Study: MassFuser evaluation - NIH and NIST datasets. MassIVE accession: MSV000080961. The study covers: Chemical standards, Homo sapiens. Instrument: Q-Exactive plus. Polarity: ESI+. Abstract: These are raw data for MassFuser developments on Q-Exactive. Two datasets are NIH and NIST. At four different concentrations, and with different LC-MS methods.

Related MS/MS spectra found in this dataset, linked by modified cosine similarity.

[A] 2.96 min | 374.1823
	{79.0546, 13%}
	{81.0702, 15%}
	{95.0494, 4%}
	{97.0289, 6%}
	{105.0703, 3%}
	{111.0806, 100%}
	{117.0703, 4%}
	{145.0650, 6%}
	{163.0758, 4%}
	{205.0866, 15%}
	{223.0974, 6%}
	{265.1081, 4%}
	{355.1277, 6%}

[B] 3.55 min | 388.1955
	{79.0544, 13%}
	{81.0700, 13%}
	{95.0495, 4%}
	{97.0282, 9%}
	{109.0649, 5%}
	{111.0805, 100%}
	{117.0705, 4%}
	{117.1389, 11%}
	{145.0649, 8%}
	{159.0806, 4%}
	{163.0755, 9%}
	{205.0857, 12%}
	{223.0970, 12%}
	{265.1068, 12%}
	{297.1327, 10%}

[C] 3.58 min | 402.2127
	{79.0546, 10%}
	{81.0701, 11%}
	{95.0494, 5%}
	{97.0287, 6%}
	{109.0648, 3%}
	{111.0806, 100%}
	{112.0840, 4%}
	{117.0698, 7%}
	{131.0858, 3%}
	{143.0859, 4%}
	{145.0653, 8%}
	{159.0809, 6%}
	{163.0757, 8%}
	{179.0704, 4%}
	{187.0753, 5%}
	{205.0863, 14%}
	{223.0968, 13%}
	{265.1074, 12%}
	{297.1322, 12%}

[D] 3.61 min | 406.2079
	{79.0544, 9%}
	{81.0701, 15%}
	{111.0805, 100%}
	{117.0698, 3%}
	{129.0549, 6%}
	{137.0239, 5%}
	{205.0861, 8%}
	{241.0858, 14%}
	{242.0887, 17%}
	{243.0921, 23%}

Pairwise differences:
C - A: 28.0304 (+C2H4)
D - A: 32.0256 (+CH4O)
C - B: 14.0172 (+CH2)

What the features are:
A: Level 3: C17H24O8 | [M+NH4]+ | [(E)-3-acetyloxy-7-hydroxy-6-methoxy-7-(6-oxo-2,3-dihydropyran-2-yl)hept-4-en-2-yl] acetate or isomer | COC(C=CC(OC(C)=O)C(C)OC(C)=O)C(O)C1CC=CC(=O)O1
C: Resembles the [M+NH4]+ spectrum of [(E)-3-acetyloxy-7-hydroxy-6-methoxy-7-(6-oxo-2,3-dihydropyran-2-yl)hept-4-en-2-yl] acetate (COC(C=CC(OC(C)=O)C(C)OC(C)=O)C(O)C1CC=CC(=O)O1, m/z 374.1809); the precursor differs by +C2H4. Formula C19H28O8, [M+NH4]+. The formula is firmer than the structure.
D: C18H32NO9+; most likely C18H28O9 as [M+NH4]+. No structure assigned. This ion alone may not settle the call.
B: C18H30NO8+; most likely C18H26O8 as [M+NH4]+. No structure assigned. Confidence 0.99.
